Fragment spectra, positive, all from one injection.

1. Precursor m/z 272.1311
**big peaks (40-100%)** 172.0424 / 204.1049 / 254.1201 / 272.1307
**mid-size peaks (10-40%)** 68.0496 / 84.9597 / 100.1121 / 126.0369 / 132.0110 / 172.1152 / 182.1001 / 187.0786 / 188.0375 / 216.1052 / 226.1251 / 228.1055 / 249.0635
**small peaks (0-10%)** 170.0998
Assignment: The ion is C13H22NO3S+. Class: Carboxylic acids and derivatives. Eluted at 3.2 min.
Peak assignments: m/z 68.0496 C4H6N+ | m/z 100.1121 C6H14N+ | m/z 126.0369 C6H8NS+ | m/z 132.0110 C4H6NO2S+ | m/z 170.0998 C9H16NS+ | m/z 172.0424 C7H10NO2S+ | m/z 172.1152 C9H18NS+ | m/z 182.1001 C10H16NS+ (C3H6O3 lost) | m/z 187.0786 C9H15O2S+ (C4H7NO lost) | m/z 188.0375 C7H10NO3S+ (C6H12 lost) | m/z 204.1049 C9H18NO2S+ (C4H4O lost) | m/z 216.1052 C10H18NO2S+ (C3H4O lost) | m/z 226.1251 C12H20NOS+ (CH2O2 lost) | m/z 228.1055 C11H18NO2S+ (C2H4O lost) | m/z 254.1201 C13H20NO2S+ (H2O lost) | m/z 272.1307 C13H22NO3S+ (precursor)

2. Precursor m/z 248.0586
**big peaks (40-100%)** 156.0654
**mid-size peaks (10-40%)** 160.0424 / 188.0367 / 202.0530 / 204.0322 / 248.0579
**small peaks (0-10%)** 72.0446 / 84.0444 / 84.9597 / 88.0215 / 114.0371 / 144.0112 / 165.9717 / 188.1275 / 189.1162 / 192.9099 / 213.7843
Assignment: Formula only (level 4): C9H13NO5S, [M+H]+. Eluted at 2.5 min.
Peak assignments: m/z 114.0371 C5H8NS+ | m/z 156.0654 C7H10NO3+ (C2H4O2S lost) | m/z 160.0424 C6H10NO2S+ (C3H4O3 lost) | m/z 188.0367 C7H10NO3S+ (C2H4O2 lost) | m/z 202.0530 C8H12NO3S+ (CH2O2 lost) | m/z 204.0322 C7H10NO4S+ (C2H4O lost) | m/z 248.0579 C9H14NO5S+ (precursor)

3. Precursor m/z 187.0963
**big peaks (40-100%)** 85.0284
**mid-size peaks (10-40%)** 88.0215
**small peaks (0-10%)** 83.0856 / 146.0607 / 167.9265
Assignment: The ion is C9H15O4+. Eluted at 1.7 min.
Structure candidates for C9H14O4 [M+H]+, most likely first: (5-oxooxolan-3-yl) 3-methylbutanoate, CC(C)CC(=O)OC1COC(=O)C1, p=0.17 | (5-oxooxolan-3-yl) 2-methylbutanoate, CCC(C)C(=O)OC1COC(=O)C1, p=0.04 | (5-oxooxolan-3-yl) pentanoate, CCCCC(=O)OC1COC(=O)C1, p=0.03 | not listed, p=0.76
Peak assignments: m/z 83.0856 C6H11+ | m/z 85.0284 C4H5O2+

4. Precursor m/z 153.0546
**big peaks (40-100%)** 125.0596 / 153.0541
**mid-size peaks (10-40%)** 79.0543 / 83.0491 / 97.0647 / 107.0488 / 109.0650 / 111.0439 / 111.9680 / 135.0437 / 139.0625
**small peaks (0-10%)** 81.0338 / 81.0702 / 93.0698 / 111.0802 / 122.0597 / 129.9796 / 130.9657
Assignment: The ion is C8H9O3+. Eluted at 2.4 min.
Peak assignments: m/z 79.0543 C6H7+ (C2H2O3 lost) | m/z 81.0338 C5H5O+ (C3H4O2 lost) | m/z 81.0702 C6H9+ (C2O3 lost) | m/z 83.0491 C5H7O+ (C3H2O2 lost) | m/z 97.0647 C6H9O+ (C2O2 lost) | m/z 107.0488 C7H7O+ (CH2O2 lost) | m/z 109.0650 C7H9O+ (CO2 lost) | m/z 111.0439 C6H7O2+ (C2H2O lost) | m/z 125.0596 C7H9O2+ (CO lost) | m/z 135.0437 C8H7O2+ (H2O lost) | m/z 153.0541 C8H9O3+ (precursor)

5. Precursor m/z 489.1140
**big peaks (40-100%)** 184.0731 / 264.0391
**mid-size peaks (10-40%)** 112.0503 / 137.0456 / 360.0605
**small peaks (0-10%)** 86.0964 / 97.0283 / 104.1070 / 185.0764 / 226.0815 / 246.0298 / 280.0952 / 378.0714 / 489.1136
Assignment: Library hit: Citicoline; C14H26N4O11P2; [M+H]+; C[N+](C)(C)CCOP(=O)([O-])OP(=O)(O)OCC1OC(n2ccc(N)nc2=O)C(O)C1O. (Pyrimidine nucleotides). Eluted at 0.3 min.
Peak assignments: m/z 86.0964 C5H12N+ | m/z 97.0283 C5H5O2+ | m/z 104.1070 C5H14NO+ choline | m/z 112.0503 C4H6N3O+ | m/z 184.0731 C5H15NO4P+ phosphocholine head group | m/z 226.0815 C9H12N3O4+ | m/z 280.0952 C10H19NO6P+ | m/z 360.0605 C10H20NO9P2+ | m/z 378.0714 C10H22NO10P2+ | m/z 489.1136 C14H27N4O11P2+ (precursor)

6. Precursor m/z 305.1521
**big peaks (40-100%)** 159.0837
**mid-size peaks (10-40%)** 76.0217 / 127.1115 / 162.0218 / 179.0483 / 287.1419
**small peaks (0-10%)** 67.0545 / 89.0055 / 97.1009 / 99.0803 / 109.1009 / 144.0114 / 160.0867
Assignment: Likely formula C13H24N2O4S ([M+H]+, ion C13H25N2O4S+). Class: Carboxylic acids and derivatives. Eluted at 3.1 min.
Structure candidates for C13H24N2O4S [M+H]+, most likely first: CCCCCC(=O)CCSCC(N)C(=O)NCC(=O)O (in silico), p=0.22 | not listed, p=0.78
Peak assignments: m/z 67.0545 C5H7+ | m/z 76.0217 C2H6NS+ | m/z 109.1009 C8H13+ | m/z 127.1115 C8H15O+ | m/z 144.0114 C5H6NO2S+ | m/z 159.0837 C8H15OS+ | m/z 162.0218 C5H8NO3S+ | m/z 179.0483 C5H11N2O3S+ | m/z 287.1419 C13H23N2O3S+ (H2O lost)

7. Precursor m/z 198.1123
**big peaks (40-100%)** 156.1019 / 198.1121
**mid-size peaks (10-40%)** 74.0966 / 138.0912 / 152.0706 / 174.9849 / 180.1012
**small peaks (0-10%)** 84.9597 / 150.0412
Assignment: The ion is C10H16NO3+. Eluted at 0.8 min.
Peak assignments: m/z 74.0966 C4H12N+ | m/z 138.0912 C8H12NO+ (C2H4O2 lost) | m/z 152.0706 C8H10NO2+ (C2H6O lost) | m/z 156.1019 C8H14NO2+ (C2H2O lost) | m/z 180.1012 C10H14NO2+ (H2O lost) | m/z 198.1121 C10H16NO3+ (precursor)

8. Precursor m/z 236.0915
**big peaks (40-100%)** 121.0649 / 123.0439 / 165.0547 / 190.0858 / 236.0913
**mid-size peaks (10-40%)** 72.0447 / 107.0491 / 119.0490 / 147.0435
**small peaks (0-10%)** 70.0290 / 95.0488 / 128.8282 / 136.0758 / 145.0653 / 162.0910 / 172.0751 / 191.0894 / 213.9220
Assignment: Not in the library, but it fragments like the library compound (O=C(O)C(Cc1ccc(O)cc1)NCCCO) offset by -4.0313 = -H4. So [M+H]+ of C12H13NO4. Likely change: four fewer hydrogens (two more double bonds or rings). The link is tentative. Eluted at 1.5 min.
Peak assignments: m/z 72.0447 C3H6NO+ | m/z 107.0491 C7H7O+ | m/z 119.0490 C8H7O+ | m/z 121.0649 C8H9O+ | m/z 123.0439 C7H7O2+ | m/z 136.0758 C8H10NO+ | m/z 147.0435 C9H7O2+ (C3H7NO2 lost) | m/z 165.0547 C9H9O3+ (C3H5NO lost) | m/z 172.0751 C11H10NO+ (CH2O2 + H2O lost) | m/z 190.0858 C11H12NO2+ (CH2O2 lost) | m/z 236.0913 C12H14NO4+ (precursor)

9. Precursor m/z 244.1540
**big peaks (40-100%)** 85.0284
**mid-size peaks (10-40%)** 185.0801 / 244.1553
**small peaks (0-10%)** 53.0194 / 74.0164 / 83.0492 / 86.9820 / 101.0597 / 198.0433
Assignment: The ion is C12H22NO4+. Class: Fatty Acyls. Eluted at 1.2 min.
Peak assignments: m/z 83.0492 C5H7O+ | m/z 85.0284 C4H5O2+ | m/z 101.0597 C5H9O2+ | m/z 185.0801 C9H13O4+ (C3H9N lost) | m/z 244.1553 C12H22NO4+ (precursor)

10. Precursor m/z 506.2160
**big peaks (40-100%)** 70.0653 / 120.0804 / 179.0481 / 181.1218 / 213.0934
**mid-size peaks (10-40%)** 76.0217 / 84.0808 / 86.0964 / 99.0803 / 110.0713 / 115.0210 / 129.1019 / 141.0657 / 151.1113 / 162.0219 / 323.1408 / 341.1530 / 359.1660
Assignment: Likely formula C21H35N3O9S ([M+H]+, ion C21H36N3O9S+). Class: Carboxylic acids and derivatives. Eluted at 3.1 min.
Peak assignments: m/z 70.0653 C4H8N+ | m/z 76.0217 C2H6NS+ | m/z 84.0808 C5H10N+ | m/z 86.0964 C5H12N+ | m/z 99.0803 C6H11O+ | m/z 110.0713 C5H8N3+ | m/z 115.0210 C5H7OS+ | m/z 120.0804 C8H10N+ | m/z 129.1019 C6H13N2O+ | m/z 141.0657 C6H9N2O2+ | m/z 151.1113 C10H15O+ | m/z 162.0219 C5H8NO3S+ | m/z 181.1218 C11H17O2+ | m/z 213.0934 C11H17O2S+ | m/z 323.1408 C16H23N2O3S+ | m/z 341.1530 C16H25N2O4S+ | m/z 359.1660 C19H25N3O2S+•

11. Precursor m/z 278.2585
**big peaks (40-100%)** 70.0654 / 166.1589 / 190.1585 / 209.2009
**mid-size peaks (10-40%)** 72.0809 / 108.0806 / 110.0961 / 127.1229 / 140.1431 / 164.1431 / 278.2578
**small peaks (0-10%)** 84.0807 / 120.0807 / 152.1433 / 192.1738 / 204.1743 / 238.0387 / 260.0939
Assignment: Likely formula C17H31N3 ([M+H]+, ion C17H32N3+). Eluted at 3.1 min.
Peak assignments: m/z 70.0654 C4H8N+ | m/z 72.0809 C4H10N+ | m/z 108.0806 C7H10N+ | m/z 110.0961 C7H12N+ | m/z 120.0807 C8H10N+ | m/z 127.1229 C7H15N2+ | m/z 140.1431 C9H18N+ | m/z 152.1433 C10H18N+ | m/z 164.1431 C11H18N+ | m/z 166.1589 C11H20N+ | m/z 190.1585 C13H20N+ (C4H12N2 lost) | m/z 192.1738 C13H22N+ (C4H10N2 lost) | m/z 204.1743 C14H22N+ (C3H10N2 lost) | m/z 209.2009 C13H25N2+ (C4H7N lost) | m/z 278.2578 C17H32N3+ (precursor)

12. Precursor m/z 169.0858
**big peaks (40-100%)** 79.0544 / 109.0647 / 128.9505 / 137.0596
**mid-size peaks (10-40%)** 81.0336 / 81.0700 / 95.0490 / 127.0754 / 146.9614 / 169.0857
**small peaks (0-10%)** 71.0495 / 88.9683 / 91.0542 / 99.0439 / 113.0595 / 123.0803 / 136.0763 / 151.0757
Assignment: Ion formula probably C9H13O3+. Eluted at 2.6 min.
Peak assignments: m/z 79.0544 C6H7+ (C3H6O3 lost) | m/z 81.0336 C5H5O+ (C4H8O2 lost) | m/z 81.0700 C6H9+ (C3H4O3 lost) | m/z 91.0542 C7H7+ (C2H6O3 lost) | m/z 95.0490 C6H7O+ (C3H6O2 lost) | m/z 99.0439 C5H7O2+ (C4H6O lost) | m/z 109.0647 C7H9O+ (C2H4O2 lost) | m/z 113.0595 C6H9O2+ (C3H4O lost) | m/z 123.0803 C8H11O+ (CH2O2 lost) | m/z 127.0754 C7H11O2+ (C2H2O lost) | m/z 137.0596 C8H9O2+ (CH4O lost) | m/z 151.0757 C9H11O2+ (H2O lost) | m/z 169.0857 C9H13O3+ (precursor)

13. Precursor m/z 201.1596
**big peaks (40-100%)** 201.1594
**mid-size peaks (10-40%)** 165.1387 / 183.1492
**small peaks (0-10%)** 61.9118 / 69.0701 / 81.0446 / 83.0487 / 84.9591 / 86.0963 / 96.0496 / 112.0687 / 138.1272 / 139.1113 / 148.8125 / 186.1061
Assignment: Likely formula C10H20N2O2 ([M+H]+, ion C10H21N2O2+). Eluted at 2.3 min.
Peak assignments: m/z 69.0701 C5H9+ | m/z 81.0446 C4H5N2+ | m/z 83.0487 C5H7O+ | m/z 86.0963 C5H12N+ | m/z 138.1272 C9H16N+ (CH5NO2 lost) | m/z 139.1113 C9H15O+ (CH6N2O lost) | m/z 165.1387 C10H17N2+ (2 H2O lost) | m/z 183.1492 C10H19N2O+ (H2O lost) | m/z 201.1594 C10H21N2O2+ (precursor)

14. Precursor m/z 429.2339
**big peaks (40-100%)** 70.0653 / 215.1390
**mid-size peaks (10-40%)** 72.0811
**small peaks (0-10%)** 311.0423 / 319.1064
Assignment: Likely formula C19H32N4O7 ([M+H]+, ion C19H33N4O7+). Class: Polypeptides. Eluted at 1.4 min.
Structure candidates for C19H32N4O7 [M+H]+, most likely first: CC(C)C(N)C(=O)NC(CC(=O)O)C(=O)N1CCCC1C(=O)NC(C(=O)O)C(C)C (in silico), p=0.22 | not listed, p=0.78
Peak assignments: m/z 70.0653 C4H8N+ | m/z 72.0811 C4H10N+ | m/z 215.1390 C10H19N2O3+

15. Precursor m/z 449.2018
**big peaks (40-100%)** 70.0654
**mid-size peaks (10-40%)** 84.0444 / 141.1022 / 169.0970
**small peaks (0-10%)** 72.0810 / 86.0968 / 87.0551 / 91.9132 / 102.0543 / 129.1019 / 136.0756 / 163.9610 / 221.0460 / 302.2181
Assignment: Likely formula C21H28N4O7 ([M+H]+, ion C21H29N4O7+). Class: Polypeptides. Eluted at 2.1 min.
Structure candidates for C21H28N4O7 [M+H]+, most likely first: CC(NC(=O)C1CCCN1)C(=O)NC(CC(=O)O)C(=O)NC(Cc1ccccc1)C(=O)O (in silico), p=0.15 | CC(N)C(=O)N1CCCC1C(=O)NC(CC(=O)O)C(=O)NC(Cc1ccccc1)C(=O)O (in silico), p=0.09 | not listed, p=0.76
Peak assignments: m/z 70.0654 C4H8N+ | m/z 72.0810 C4H10N+ | m/z 84.0444 C4H6NO+ | m/z 86.0968 C5H12N+ | m/z 87.0551 C3H7N2O+ | m/z 102.0543 C4H8NO2+ | m/z 129.1019 C6H13N2O+ | m/z 136.0756 C8H10NO+ | m/z 141.1022 C7H13N2O+ | m/z 169.0970 C8H13N2O2+

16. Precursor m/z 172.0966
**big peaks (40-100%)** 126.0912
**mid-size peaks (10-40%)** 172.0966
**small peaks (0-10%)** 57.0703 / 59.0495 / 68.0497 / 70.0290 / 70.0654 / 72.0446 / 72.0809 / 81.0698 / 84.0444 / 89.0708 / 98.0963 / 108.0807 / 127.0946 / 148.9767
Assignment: The ion is C8H14NO3+. Eluted at 1.4 min.
Peak assignments: m/z 59.0495 C3H7O+ | m/z 68.0497 C4H6N+ | m/z 70.0290 C3H4NO+ | m/z 72.0809 C4H10N+ | m/z 84.0444 C4H6NO+ (C4H8O2 lost) | m/z 98.0963 C6H12N+ (C2H2O3 lost) | m/z 108.0807 C7H10N+ (CH2O2 + H2O lost) | m/z 126.0912 C7H12NO+ (CH2O2 lost) | m/z 172.0966 C8H14NO3+ (precursor)

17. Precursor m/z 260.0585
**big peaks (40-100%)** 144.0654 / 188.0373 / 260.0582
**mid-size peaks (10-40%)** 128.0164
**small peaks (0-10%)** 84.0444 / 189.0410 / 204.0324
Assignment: Ion C10H14NO5S+; neutral C10H13NO5S, RDBE 5; structure open. Eluted at 2.5 min.
Peak assignments: m/z 84.0444 C4H6NO+ | m/z 128.0164 C5H6NOS+ | m/z 144.0654 C6H10NO3+ | m/z 188.0373 C7H10NO3S+ (C3H4O2 lost) | m/z 260.0582 C10H14NO5S+ (precursor)

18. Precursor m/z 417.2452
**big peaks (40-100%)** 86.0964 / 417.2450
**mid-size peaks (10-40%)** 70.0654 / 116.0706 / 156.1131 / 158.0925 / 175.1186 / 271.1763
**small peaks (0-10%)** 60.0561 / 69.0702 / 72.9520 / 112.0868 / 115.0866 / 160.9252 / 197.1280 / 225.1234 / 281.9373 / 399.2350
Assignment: Likely formula C17H32N6O6 ([M+H]+, ion C17H33N6O6+). Class: Polypeptides. Eluted at 0.7 min.
Peak assignments: m/z 70.0654 C4H8N+ | m/z 86.0964 C5H12N+ | m/z 115.0866 C5H11N2O+ | m/z 116.0706 C5H10NO2+ | m/z 156.1131 C7H14N3O+ | m/z 158.0925 C6H12N3O2+ | m/z 175.1186 C6H15N4O2+ | m/z 197.1280 C10H17N2O2+ | m/z 225.1234 C11H17N2O3+ | m/z 271.1763 C12H23N4O3+ | m/z 417.2450 C17H33N6O6+ (precursor)

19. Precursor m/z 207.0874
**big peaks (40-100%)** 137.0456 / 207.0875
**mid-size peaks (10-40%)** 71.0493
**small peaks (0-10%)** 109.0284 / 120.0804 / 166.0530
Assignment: The ion is C9H11N4O2+. Class: Imidazopyrimidines. Eluted at 0.5 min.
Peak assignments: m/z 71.0493 C4H7O+ | m/z 137.0456 C5H5N4O+ (C4H6O lost) | m/z 207.0875 C9H11N4O2+ (precursor)

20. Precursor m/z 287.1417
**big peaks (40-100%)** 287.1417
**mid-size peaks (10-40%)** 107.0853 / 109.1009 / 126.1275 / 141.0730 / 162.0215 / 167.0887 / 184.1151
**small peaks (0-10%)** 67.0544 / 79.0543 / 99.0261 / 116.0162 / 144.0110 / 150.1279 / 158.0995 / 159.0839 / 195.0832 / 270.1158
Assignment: Ion formula probably C13H23N2O3S+. Class: Carboxylic acids and derivatives. Eluted at 3.1 min.
Peak assignments: m/z 67.0544 C5H7+ | m/z 79.0543 C6H7+ | m/z 99.0261 C5H7S+ | m/z 107.0853 C8H11+ | m/z 109.1009 C8H13+ | m/z 116.0162 C4H6NOS+ | m/z 126.1275 C8H16N+ | m/z 141.0730 C8H13S+ | m/z 144.0110 C5H6NO2S+ | m/z 150.1279 C10H16N+ | m/z 158.0995 C8H16NS+ | m/z 159.0839 C8H15OS+ | m/z 162.0215 C5H8NO3S+ | m/z 167.0887 C10H15S+ | m/z 184.1151 C10H18NS+ | m/z 195.0832 C11H15OS+ (C2H8N2O2 lost) | m/z 270.1158 C13H20NO3S+ (NH3 lost) | m/z 287.1417 C13H23N2O3S+ (precursor)

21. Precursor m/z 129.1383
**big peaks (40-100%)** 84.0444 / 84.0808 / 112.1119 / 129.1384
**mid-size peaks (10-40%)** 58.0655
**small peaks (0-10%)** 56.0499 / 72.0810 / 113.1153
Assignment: The ion is C7H17N2+. Possibly formed in the source. Eluted at 0.2 min.
Peak assignments: m/z 58.0655 C3H8N+ (C4H9N lost) | m/z 72.0810 C4H10N+ (C3H7N lost) | m/z 84.0808 C5H10N+ (C2H7N lost) | m/z 112.1119 C7H14N+ (NH3 lost) | m/z 129.1384 C7H17N2+ (precursor)

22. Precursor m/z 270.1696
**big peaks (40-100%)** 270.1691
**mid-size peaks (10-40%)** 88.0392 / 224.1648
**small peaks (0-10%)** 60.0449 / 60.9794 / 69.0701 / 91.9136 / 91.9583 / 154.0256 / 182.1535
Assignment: The ion is C14H24NO4+. Eluted at 2.6 min.
Structure candidates for C14H23NO4 [M+H]+, most likely first: CC(C)=CCCC(C)=CCNC(CC(=O)O)C(=O)O, p=0.24 | CCCCCC=CC=CCNC(CC(=O)O)C(=O)O, p=0.15 | CC1C(N(CC(=O)O)CC(=O)O)CC2CC1C2(C)C, p=0.04 | not listed, p=0.57
Peak assignments: m/z 60.0449 C2H6NO+ | m/z 69.0701 C5H9+ | m/z 88.0392 C3H6NO2+ | m/z 154.0256 C7H6O4+• | m/z 182.1535 C11H20NO+ (C3H4O3 lost) | m/z 224.1648 C13H22NO2+ (CH2O2 lost) | m/z 270.1691 C14H24NO4+ (precursor)

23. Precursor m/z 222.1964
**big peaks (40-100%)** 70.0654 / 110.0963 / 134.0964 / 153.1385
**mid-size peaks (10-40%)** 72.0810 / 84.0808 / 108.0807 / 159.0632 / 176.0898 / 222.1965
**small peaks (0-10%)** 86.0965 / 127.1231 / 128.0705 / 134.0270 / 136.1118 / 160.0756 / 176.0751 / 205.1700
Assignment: The ion is C13H24N3+. Eluted at 0.4 min.
Peak assignments: m/z 70.0654 C4H8N+ | m/z 72.0810 C4H10N+ | m/z 84.0808 C5H10N+ | m/z 86.0965 C5H12N+ | m/z 108.0807 C7H10N+ | m/z 110.0963 C7H12N+ | m/z 127.1231 C7H15N2+ (C6H9N lost) | m/z 134.0964 C9H12N+ (C4H12N2 lost) | m/z 136.1118 C9H14N+ (C4H10N2 lost) | m/z 153.1385 C9H17N2+ (C4H7N lost) | m/z 205.1700 C13H21N2+ (NH3 lost) | m/z 222.1965 C13H24N3+ (precursor)

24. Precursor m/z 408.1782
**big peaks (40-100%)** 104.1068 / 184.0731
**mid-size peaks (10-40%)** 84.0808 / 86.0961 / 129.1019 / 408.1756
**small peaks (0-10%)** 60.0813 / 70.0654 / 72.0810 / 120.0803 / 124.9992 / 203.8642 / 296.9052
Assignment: Formula C17H22FN7O4 ([M+H]+), rings plus double bonds: 10. No structure assigned. Eluted at 2.3 min.
Peak assignments: m/z 60.0813 C3H10N+ | m/z 70.0654 C4H8N+ | m/z 72.0810 C4H10N+ | m/z 84.0808 C5H10N+ | m/z 86.0961 C5H12N+ | m/z 104.1068 C5H14NO+ | m/z 129.1019 C6H13N2O+ | m/z 408.1756 C17H23FN7O4+ (precursor)

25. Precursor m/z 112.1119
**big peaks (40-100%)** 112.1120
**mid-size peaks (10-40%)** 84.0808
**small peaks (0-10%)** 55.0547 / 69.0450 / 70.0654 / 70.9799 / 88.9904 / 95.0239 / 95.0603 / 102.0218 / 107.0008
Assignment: The ion is C7H14N+. Possibly formed in the source. Eluted at 0.2 min.
Peak assignments: m/z 55.0547 C4H7+ (C3H7N lost) | m/z 70.0654 C4H8N+ (C3H6 lost) | m/z 84.0808 C5H10N+ (C2H4 lost) | m/z 112.1120 C7H14N+ (precursor)

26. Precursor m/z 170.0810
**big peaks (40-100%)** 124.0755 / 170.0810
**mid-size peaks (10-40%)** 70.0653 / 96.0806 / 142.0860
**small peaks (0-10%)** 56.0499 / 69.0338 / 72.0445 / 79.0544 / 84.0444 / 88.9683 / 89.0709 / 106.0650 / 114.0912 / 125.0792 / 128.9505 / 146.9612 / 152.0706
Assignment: The ion is C8H12NO3+. Eluted at 0.6 min.
Structure candidates for C8H11NO3 [M+H]+, most likely first: CC1OC(=O)C2CCCN2C1=O, p=0.13 | not listed, p=0.87
Peak assignments: m/z 70.0653 C4H8N+ | m/z 72.0445 C3H6NO+ (C5H6O2 lost) | m/z 96.0806 C6H10N+ (C2H2O3 lost) | m/z 106.0650 C7H8N+ (CH2O2 + H2O lost) | m/z 114.0912 C6H12NO+ (C2O2 lost) | m/z 124.0755 C7H10NO+ (CH2O2 lost) | m/z 142.0860 C7H12NO2+ (CO lost) | m/z 152.0706 C8H10NO2+ (H2O lost) | m/z 170.0810 C8H12NO3+ (precursor)

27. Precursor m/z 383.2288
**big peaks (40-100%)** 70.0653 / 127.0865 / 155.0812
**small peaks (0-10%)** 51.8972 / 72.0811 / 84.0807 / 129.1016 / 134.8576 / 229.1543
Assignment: Likely formula C18H30N4O5 ([M+H]+, ion C18H31N4O5+). Eluted at 2.2 min.
Structure candidates for C18H30N4O5 [M+H]+, most likely first: CC(C)CC(NC(=O)C1CCCN1C(=O)C1CCCN1C(=O)CN)C(=O)O (in silico), p=0.10 | CCC(C)C(NC(=O)C1CCCN1C(=O)C1CCCN1C(=O)CN)C(=O)O (in silico), p=0.06 | not listed, p=0.84
Peak assignments: m/z 70.0653 C4H8N+ | m/z 72.0811 C4H10N+ | m/z 84.0807 C5H10N+ | m/z 127.0865 C6H11N2O+ | m/z 129.1016 C6H13N2O+ | m/z 155.0812 C7H11N2O2+ | m/z 229.1543 C11H21N2O3+

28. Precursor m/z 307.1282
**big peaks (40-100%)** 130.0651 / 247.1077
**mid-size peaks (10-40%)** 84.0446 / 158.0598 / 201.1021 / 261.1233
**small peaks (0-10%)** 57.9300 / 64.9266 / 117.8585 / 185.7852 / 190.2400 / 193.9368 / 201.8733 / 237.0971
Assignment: Ion formula probably C15H19N2O5+. Eluted at 1.3 min.
Peak assignments: m/z 84.0446 C4H6NO+ | m/z 130.0651 C9H8N+ | m/z 158.0598 C10H8NO+ | m/z 201.1021 C12H13N2O+ | m/z 247.1077 C13H15N2O3+ (C2H4O2 lost) | m/z 261.1233 C14H17N2O3+ (CH2O2 lost)

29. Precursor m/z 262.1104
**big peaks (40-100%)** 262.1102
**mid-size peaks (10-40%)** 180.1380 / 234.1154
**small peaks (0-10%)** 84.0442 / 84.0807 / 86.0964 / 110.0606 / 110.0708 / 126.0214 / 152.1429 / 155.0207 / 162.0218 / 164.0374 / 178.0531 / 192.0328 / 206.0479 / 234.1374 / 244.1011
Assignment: Level 4: C11H19NO4S | [M+H]+. Eluted at 2.9 min.
Peak assignments: m/z 86.0964 C5H12N+ | m/z 110.0606 C6H8NO+ | m/z 126.0214 C2H8NO3S+ | m/z 162.0218 C5H8NO3S+ | m/z 164.0374 C5H10NO3S+ (C6H10O lost) | m/z 178.0531 C6H12NO3S+ (C5H8O lost) | m/z 180.1380 C11H18NO+ (H2O3S lost) | m/z 192.0328 C6H10NO4S+ (C5H10 lost) | m/z 206.0479 C7H12NO4S+ (C4H8 lost) | m/z 234.1154 C10H20NO3S+ (CO lost) | m/z 262.1102 C11H20NO4S+ (precursor)

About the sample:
Species: Mus musculus
Acquired on: Q Exactive
Preparation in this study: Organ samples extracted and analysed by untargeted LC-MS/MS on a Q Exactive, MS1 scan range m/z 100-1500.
Material: thymus
Sex: female
Dataset: ABX 3D Mouse Plates 22-28
Tags: 3DMouse
Repository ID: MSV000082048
